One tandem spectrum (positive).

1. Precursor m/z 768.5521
{184.074, 8} "C5H15NO4P+"; {341.306, 11} "C21H41O3+"; {627.535, 100} "C41H71O4+"; {768.563, 69} "C43H79NO8P+ precursor"
-> The ion is C43H79NO8P+. Estimated probability 0.94. Retention 426 s.

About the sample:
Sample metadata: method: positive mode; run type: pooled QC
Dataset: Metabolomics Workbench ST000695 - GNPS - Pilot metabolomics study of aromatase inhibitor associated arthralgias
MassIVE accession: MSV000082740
